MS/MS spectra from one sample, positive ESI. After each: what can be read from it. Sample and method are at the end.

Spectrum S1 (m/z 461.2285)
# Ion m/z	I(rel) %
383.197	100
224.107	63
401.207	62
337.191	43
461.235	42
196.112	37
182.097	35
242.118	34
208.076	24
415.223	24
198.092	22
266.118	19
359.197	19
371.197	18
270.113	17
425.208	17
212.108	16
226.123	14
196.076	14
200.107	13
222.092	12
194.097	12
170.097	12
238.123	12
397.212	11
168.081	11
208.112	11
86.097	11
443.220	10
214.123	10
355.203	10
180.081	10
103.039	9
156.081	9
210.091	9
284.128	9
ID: Likely formula C24H32N2O7 ([M+H]+, ion C24H33N2O7+). Eluted at 5.6 min.
Assigned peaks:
  86.097: C5H12N+
  103.039: C4H7O3+
  156.081: C11H10N+
  168.081: C12H10N+
  170.097: C12H12N+
  180.081: C13H10N+
  182.097: C13H12N+
  194.097: C14H12N+
  196.076: C13H10NO+
  196.112: C14H14N+
  198.092: C13H12NO+
  200.107: C13H14NO+
  208.076: C14H10NO+
  208.112: C15H14N+
  210.091: C14H12NO+
  212.108: C14H14NO+
  214.123: C14H16NO+
  222.092: C15H12NO+
  224.107: C15H14NO+
  226.123: C15H16NO+
  238.123: C16H16NO+
  242.118: C15H16NO2+
  266.118: C17H16NO2+
  270.113: C16H16NO3+
  284.128: C17H18NO3+
  337.191: C21H25N2O2+
  355.203: C21H27N2O3+
  359.197: C20H27N2O4+
  371.197: C21H27N2O4+ loss of C3H6O3
  383.197: C22H27N2O4+ loss of C2H6O3
  397.212: C23H29N2O4+ loss of CH2O2 + H2O
  401.207: C22H29N2O5+ loss of C2H4O2
  415.223: C23H31N2O5+ loss of CH2O2
  425.208: C24H29N2O5+ loss of 2 H2O
  443.220: C24H31N2O6+ loss of H2O
  461.235: C24H33N2O7+ precursor

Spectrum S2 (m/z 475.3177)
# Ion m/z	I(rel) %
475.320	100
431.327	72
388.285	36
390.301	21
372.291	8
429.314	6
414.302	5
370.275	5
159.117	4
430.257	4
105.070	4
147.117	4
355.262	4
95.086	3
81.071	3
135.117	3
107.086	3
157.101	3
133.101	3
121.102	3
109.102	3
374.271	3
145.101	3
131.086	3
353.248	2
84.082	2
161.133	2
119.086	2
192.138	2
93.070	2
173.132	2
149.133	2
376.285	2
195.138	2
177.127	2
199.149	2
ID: Best ion formula, uncertain: C27H43N2O5+. Eluted at 5.5 min.
Assigned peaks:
  81.071: C6H9+
  95.086: C7H11+
  105.070: C8H9+
  107.086: C8H11+
  121.102: C9H13+
  133.101: C10H13+
  135.117: C10H15+
  147.117: C11H15+
  157.101: C12H13+
  159.117: C12H15+
  355.262: C24H35O2+
  370.275: C24H36NO2+
  372.291: C24H38NO2+
  388.285: C24H38NO3+ loss of C3H5NO2
  390.301: C24H40NO3+ loss of C3H3NO2
  414.302: C26H40NO3+ loss of CH3NO2
  429.314: C26H41N2O3+ loss of CH2O2
  431.327: C26H43N2O3+ loss of CO2
  475.320: C27H43N2O5+ precursor

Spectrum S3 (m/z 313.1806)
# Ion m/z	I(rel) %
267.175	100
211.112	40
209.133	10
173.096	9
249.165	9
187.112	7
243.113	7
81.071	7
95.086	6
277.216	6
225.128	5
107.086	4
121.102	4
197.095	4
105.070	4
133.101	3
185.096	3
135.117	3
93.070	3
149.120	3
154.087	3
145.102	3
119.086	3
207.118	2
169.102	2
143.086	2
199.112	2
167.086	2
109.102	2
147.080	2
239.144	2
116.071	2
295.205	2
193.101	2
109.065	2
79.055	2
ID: Composition C20H25O3+; not identified further. Eluted at 5.5 min.
Assigned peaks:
  81.071: C6H9+
  95.086: C7H11+
  107.086: C8H11+
  121.102: C9H13+
  173.096: C12H13O+
  187.112: C13H15O+
  209.133: C16H17+
  211.112: C15H15O+
  225.128: C16H17O+ loss of C4H8O2
  249.165: C19H21+ loss of CH2O2 + H2O
  267.175: C19H23O+ loss of CH2O2

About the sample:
Sample origin: Mus musculus
MS platform: Q Exactive
Preparation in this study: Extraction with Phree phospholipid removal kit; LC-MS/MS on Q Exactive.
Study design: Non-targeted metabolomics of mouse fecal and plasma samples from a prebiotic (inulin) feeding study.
Material: feces
Extract: Phree phospholipid removal kit
Treatment: inulin prebiotic
Project: Plasma and Fecal Samples
